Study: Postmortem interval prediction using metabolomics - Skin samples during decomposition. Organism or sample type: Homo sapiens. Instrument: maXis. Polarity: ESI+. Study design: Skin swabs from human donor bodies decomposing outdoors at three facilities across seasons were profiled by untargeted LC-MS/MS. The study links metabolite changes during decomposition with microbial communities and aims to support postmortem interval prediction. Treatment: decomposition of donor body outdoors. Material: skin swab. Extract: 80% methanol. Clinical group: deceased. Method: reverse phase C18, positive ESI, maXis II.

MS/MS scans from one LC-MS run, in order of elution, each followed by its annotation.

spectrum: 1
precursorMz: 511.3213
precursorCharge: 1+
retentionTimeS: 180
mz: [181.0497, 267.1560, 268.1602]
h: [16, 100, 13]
Ion formula C26H48NaO8+; adduct and structure open. Estimated probability 0.98.
Peaks:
- 181.0497 C9H9O4+
- 267.1560 C13H24NaO4+

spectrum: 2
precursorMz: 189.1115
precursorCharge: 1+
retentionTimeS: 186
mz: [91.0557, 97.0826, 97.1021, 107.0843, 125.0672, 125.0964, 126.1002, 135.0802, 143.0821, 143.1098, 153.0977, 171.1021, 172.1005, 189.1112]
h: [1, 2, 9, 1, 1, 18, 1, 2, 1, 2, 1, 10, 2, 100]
Azelaic acid, C9H16O4, [M+H]+, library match (level 2). SMILES O=C(O)CCCCCCCC(=O)O. Belongs to Lipids and lipid-like molecules > Fatty Acyls.
Peaks:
- 97.1021 C7H13+ (C2H4O4 lost)
- 107.0843 C8H11+ (CH6O4 lost)
- 125.0964 C8H13O+ (CH2O2 + H2O lost)
- 135.0802 C9H11O+ (3 H2O lost)
- 171.1021 C9H15O3+ (H2O lost)
- 189.1112 precursor

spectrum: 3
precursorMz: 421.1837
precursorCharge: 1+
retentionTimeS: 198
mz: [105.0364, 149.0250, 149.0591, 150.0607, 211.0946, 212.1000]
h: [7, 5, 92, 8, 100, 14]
Ion formula C22H29O8+; adduct and structure open. Class: Benzene and substituted derivatives. Estimated probability 1.00.
Peaks:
- 149.0250 C8H5O3+
- 149.0591 C9H9O2+
- 211.0946 C11H15O4+

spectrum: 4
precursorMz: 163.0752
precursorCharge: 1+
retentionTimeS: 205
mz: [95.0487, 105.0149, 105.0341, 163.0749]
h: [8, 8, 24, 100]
Ion formula C10H11O2+; adduct and structure open. May be an in-source fragment. Estimated probability 0.94.
Peaks:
- 95.0487 C6H7O+ (C4H4O lost)
- 105.0341 C7H5O+ (C3H6O lost)
- 163.0749 precursor

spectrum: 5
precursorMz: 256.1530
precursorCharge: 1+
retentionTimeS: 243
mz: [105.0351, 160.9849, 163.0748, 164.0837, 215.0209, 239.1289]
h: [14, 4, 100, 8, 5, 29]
Ion C13H22NO4+, likely [M+NH4]+ of C13H18O4; structure open. Class: Benzene and substituted derivatives. Estimated probability 0.97.
Peaks:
- 105.0351 C7H5O+ (C6H17NO3 lost)
- 163.0748 C10H11O2+ (C3H11NO2 lost)
- 239.1289 C13H19O4+ (NH3 lost)

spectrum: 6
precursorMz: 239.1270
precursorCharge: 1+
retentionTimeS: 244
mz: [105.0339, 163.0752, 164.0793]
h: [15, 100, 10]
Ion C13H19O4+, likely [M+H]+ of C13H18O4; structure open. Class: Benzene and substituted derivatives. Estimated probability 1.00.
Peaks:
- 105.0339 C7H5O+ (C6H14O3 lost)
- 163.0752 C10H11O2+ (C3H8O2 lost)
Chance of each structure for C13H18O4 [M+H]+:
- 1-(2-hydroxypropoxy)propan-2-yl benzoate, CC(O)COCC(C)OC(=O)c1ccccc1 (0.30)
- 3-(3-hydroxypropoxy)propyl benzoate, O=C(OCCCOCCCO)c1ccccc1 (0.12)
- 2-(2-hydroxypropoxy)propyl benzoate, CC(O)COC(C)COC(=O)c1ccccc1 (0.06)
- 1-(1-hydroxypropan-2-yloxy)propan-2-yl benzoate, CC(CO)OCC(C)OC(=O)c1ccccc1 (0.06)
- 2-(1-hydroxypropan-2-yloxy)propyl benzoate, CC(CO)OC(C)COC(=O)c1ccccc1 (0.03)
- none of these (0.43)

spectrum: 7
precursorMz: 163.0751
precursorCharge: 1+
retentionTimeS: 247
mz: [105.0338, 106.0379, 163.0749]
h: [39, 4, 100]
Ion formula C10H11O2+; adduct and structure open. May be an in-source fragment. Estimated probability 1.00.
Peaks:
- 105.0338 C7H5O+ (C3H6O lost)
- 163.0749 precursor

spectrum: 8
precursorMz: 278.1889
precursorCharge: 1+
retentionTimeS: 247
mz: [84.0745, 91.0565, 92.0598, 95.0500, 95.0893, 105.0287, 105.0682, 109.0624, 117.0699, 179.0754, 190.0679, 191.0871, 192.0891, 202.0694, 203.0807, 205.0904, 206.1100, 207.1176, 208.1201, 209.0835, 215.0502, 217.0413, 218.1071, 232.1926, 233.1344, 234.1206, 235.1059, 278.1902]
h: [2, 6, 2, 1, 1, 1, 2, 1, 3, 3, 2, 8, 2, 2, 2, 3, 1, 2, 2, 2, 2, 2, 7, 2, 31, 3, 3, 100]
Ion formula C20H24N+; adduct and structure open. Estimated probability 0.99.
Peaks:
- 105.0682 C8H9+ (C12H15N lost)
- 117.0699 C9H9+ (C11H15N lost)
- 191.0871 C15H11+ (C5H13N lost)
- 207.1176 C16H15+ (C4H9N lost)
- 233.1344 C18H17+ (C2H7N lost)
- 278.1902 precursor

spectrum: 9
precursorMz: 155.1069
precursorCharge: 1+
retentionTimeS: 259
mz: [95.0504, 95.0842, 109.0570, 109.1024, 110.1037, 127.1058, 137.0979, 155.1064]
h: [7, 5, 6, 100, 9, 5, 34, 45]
Ion C9H15O2+, likely [M+H]+ of C9H14O2; structure open. Estimated probability 0.97.
Peaks:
- 95.0504 C6H7O+ (C3H8O lost)
- 95.0842 C7H11+ (C2H4O2 lost)
- 109.1024 C8H13+ (CH2O2 lost)
- 137.0979 C9H13O+ (H2O lost)
- 155.1064 precursor
Chance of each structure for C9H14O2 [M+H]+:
- 2-nonen-4-olide, CCCCCC1C=CC(=O)O1 (0.43)
- 2-butan-2-yl-2,3-dihydropyran-6-one, CCC(C)C1CC=CC(=O)O1 (0.05)
- 2-butyl-3-methyl-2H-furan-5-one, CCCCC1OC(=O)C=C1C (0.03)
- none of these (0.49)

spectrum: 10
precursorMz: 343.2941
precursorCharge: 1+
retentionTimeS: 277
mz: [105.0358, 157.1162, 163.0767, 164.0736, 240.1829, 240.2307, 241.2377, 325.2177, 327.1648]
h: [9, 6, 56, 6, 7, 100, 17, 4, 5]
Ion formula C19H39N2O3+; adduct and structure open. Class: Carboxylic acids and derivatives. Estimated probability 1.00.
Peaks:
- 163.0767 C10H11O2+ (C9H28N2O lost)
- 240.2307 C15H30NO+ (C4H9NO2 lost)

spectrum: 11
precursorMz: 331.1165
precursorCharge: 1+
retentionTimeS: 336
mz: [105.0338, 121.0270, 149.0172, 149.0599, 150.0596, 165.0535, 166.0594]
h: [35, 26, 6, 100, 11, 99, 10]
Ion C18H19O6+, likely [M+H]+ of C18H18O6; structure open. Class: Benzene and substituted derivatives. Estimated probability 0.97.
Peaks:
- 105.0338 C7H5O+
- 121.0270 C7H5O2+
- 149.0599 C9H9O2+ (C9H10O4 lost)
- 165.0535 C9H9O3+ (C9H10O3 lost)
Chance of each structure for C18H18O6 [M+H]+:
- O=C(OCCOCCOC(=O)c1ccc(O)cc1)c1ccccc1 (in silico) (0.08)
- O=C(OCCOCCOC(=O)c1ccccc1O)c1ccccc1 (in silico) (0.05)
- none of these (0.87)

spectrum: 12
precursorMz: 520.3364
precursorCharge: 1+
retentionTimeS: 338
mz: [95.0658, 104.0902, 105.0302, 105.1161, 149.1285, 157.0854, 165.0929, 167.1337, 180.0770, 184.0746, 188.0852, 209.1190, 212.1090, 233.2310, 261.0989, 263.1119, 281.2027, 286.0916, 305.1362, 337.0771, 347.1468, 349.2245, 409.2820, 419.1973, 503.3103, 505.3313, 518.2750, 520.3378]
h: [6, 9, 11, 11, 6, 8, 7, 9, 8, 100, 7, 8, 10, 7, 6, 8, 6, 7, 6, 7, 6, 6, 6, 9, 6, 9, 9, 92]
lysophosphatidylcholine; LPC 18:2; C26H50NO7P; [M+H]+. The chain is known only by its carbons and double bonds.
Peaks:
- 157.0854 C8H13O3+
- 165.0929 C10H13O2+
- 180.0770 C6H15NO3P+
- 209.1190 C12H17O3+
- 212.1090 C14H14NO+
- 503.3103 C26H48O7P+ (NH3 lost)
- 520.3378 precursor

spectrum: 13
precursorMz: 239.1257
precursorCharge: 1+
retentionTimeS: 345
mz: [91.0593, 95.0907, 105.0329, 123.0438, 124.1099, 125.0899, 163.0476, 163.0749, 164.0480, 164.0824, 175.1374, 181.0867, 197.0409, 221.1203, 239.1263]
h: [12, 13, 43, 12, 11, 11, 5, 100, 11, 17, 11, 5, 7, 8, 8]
Ion C13H19O4+, likely [M+H]+ of C13H18O4; structure open. Class: Benzene and substituted derivatives. Estimated probability 0.94.
Peaks:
- 105.0329 C7H5O+ (C6H14O3 lost)
- 123.0438 C7H7O2+ (C6H12O2 lost)
- 163.0749 C10H11O2+ (C3H8O2 lost)
- 181.0867 C10H13O3+ (C3H6O lost)
- 239.1263 precursor
Chance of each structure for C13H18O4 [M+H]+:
- 1-(2-hydroxypropoxy)propan-2-yl benzoate, CC(O)COCC(C)OC(=O)c1ccccc1 (0.19)
- 1-(1-hydroxypropan-2-yloxy)propan-2-yl benzoate, CC(CO)OCC(C)OC(=O)c1ccccc1 (0.09)
- 2-(2-hydroxypropoxy)propyl benzoate, CC(O)COC(C)COC(=O)c1ccccc1 (0.08)
- 3-(3-hydroxypropoxy)propyl benzoate, O=C(OCCCOCCCO)c1ccccc1 (0.06)
- 2-(1-hydroxypropan-2-yloxy)propyl benzoate, CC(CO)OC(C)COC(=O)c1ccccc1 (0.04)
- none of these (0.54)

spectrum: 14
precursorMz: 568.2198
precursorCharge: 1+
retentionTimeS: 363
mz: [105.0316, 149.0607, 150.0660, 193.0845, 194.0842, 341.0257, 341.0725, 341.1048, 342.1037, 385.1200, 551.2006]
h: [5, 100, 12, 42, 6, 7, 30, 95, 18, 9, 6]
Ion formula C30H34NO10+; adduct and structure open. Estimated probability 0.96.
Peaks:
- 149.0607 C9H9O2+
- 193.0845 C11H13O3+
- 341.0257 C17H9O8+

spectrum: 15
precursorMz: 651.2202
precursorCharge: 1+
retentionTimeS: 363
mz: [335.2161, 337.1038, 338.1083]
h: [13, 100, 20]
Ion formula C36H36NaO10+; adduct and structure open. Estimated probability 0.98.

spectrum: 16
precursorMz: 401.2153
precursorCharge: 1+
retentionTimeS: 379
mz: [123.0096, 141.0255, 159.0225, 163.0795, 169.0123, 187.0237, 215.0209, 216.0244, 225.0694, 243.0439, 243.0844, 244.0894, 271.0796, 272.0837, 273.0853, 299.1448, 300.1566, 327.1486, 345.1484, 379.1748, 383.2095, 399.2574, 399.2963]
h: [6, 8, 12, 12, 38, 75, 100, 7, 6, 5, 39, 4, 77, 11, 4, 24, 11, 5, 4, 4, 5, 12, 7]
Ion C20H33O8+, likely [M+H]+ of C20H32O8; structure open. Class: Carboxylic acids and derivatives. Estimated probability 0.94.
Peaks:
- 169.0123 C7H5O5+
- 187.0237 C7H7O6+
- 215.0209 C8H7O7+ (C12H26O lost)
- 243.0844 C11H15O6+ (C9H18O2 lost)
- 271.0796 C12H15O7+ (C8H18O lost)
- 383.2095 C20H31O7+ (H2O lost)

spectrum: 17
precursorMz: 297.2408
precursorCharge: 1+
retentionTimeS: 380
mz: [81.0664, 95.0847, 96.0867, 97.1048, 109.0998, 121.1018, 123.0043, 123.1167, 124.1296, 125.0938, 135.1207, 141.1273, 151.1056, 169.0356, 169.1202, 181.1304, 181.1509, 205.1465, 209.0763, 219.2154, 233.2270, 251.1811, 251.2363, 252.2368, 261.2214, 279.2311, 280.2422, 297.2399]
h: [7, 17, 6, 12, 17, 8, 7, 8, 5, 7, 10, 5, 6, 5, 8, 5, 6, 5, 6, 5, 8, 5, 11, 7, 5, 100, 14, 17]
Ion formula C18H33O3+; adduct and structure open. Estimated probability 0.99.
Peaks:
- 95.0847 C7H11+
- 109.0998 C8H13+ (C10H20O3 lost)
- 121.1018 C9H13+ (C9H20O3 lost)
- 123.1167 C9H15+ (C9H18O3 lost)
- 141.1273 C9H17O+ (C9H16O2 lost)
- 233.2270 C17H29+ (CH2O2 + H2O lost)
- 251.2363 C17H31O+ (CH2O2 lost)
- 261.2214 C18H29O+ (2 H2O lost)
- 279.2311 C18H31O2+ (H2O lost)
- 297.2399 precursor

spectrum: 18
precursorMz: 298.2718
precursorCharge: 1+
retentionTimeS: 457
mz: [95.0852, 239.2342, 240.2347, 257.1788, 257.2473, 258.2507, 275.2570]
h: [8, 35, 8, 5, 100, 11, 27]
Ion formula C18H36NO2+; adduct and structure open. Estimated probability 0.95.
Peaks:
- 95.0852 C7H11+
- 257.2473 C16H33O2+ (C2H3N lost)

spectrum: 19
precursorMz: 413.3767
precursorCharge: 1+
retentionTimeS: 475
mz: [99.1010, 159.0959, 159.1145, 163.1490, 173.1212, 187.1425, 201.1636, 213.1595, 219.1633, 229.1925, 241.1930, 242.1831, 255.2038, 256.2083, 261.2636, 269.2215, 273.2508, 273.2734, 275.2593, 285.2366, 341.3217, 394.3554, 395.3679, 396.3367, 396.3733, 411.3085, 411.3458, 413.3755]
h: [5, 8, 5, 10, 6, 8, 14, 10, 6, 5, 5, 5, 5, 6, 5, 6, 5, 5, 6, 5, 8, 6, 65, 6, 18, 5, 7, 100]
Ion formula C29H49O+; adduct and structure open. Estimated probability 0.97.
Peaks:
- 163.1490 C12H19+
- 201.1636 C15H21+
- 241.1930 C18H25+ (C11H24O lost)
- 341.3217 C25H41+ (C4H8O lost)
- 395.3679 C29H47+ (H2O lost)
- 413.3755 precursor
Chance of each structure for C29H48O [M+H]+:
- 4,4-dimethyl-8,14-cholestadien-3beta-ol, CC(C)CCCC(C)C1CC=C2C3=C(CCC21C)C1(C)CCC(O)C(C)(C)C1CC3 (0.15)
- CC(C)CCCC(C)C1CCC2(C)C3=CCC4C(C)C(O)CCC4(C)C3=CCC12C (0.06)
- CC(C)CCCC(C)C1CCC2C3=CCC4C(C)(CCC(O)C4(C)C)C3=CCC21C (0.05)
- none of these (0.74)

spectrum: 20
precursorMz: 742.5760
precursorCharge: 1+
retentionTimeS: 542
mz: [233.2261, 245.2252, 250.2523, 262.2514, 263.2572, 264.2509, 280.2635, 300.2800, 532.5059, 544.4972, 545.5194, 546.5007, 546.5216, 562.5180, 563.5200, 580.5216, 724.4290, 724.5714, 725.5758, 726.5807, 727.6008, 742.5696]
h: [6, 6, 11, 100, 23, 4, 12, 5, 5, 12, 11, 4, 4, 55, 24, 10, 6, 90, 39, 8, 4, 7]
Ion C42H80NO9+, likely [M+H]+ of C42H79NO9; structure open. Class: Sphingolipids. Estimated probability 0.96.
Peaks:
- 233.2261 C17H29+
- 245.2252 C18H29+
- 250.2523 C17H32N+
- 262.2514 C18H32N+
- 280.2635 C18H34NO+
- 532.5059 C35H66NO2+
- 544.4972 C32H66NO5+ (C10H14O4 lost)
- 545.5194 C33H69O5+ (C9H11NO4 lost)
- 546.5007 C39H64N+ (C3H16O9 lost)
- 562.5180 C36H68NO3+ (C6H12O6 lost)
- 724.5714 C42H78NO8+ (H2O lost)

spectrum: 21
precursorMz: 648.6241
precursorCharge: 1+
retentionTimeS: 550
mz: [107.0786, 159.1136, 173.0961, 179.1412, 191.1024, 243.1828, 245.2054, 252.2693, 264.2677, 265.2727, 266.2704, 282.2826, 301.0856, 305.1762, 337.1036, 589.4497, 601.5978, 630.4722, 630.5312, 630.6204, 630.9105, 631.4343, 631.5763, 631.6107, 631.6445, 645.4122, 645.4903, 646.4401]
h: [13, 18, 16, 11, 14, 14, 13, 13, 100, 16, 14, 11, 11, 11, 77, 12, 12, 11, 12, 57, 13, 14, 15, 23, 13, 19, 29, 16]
Cer 18:1;O2/24:1, C42H81NO3, [M+H]+; ceramide by its class-specific fragments.
Peaks:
- 173.0961 C12H13O+
- 179.1412 C12H19O+
- 252.2693 C17H34N+
- 264.2677 C18H34N+
- 601.5978 C41H77O2+ (CH5NO lost)
- 630.6204 C42H80NO2+ (H2O lost)
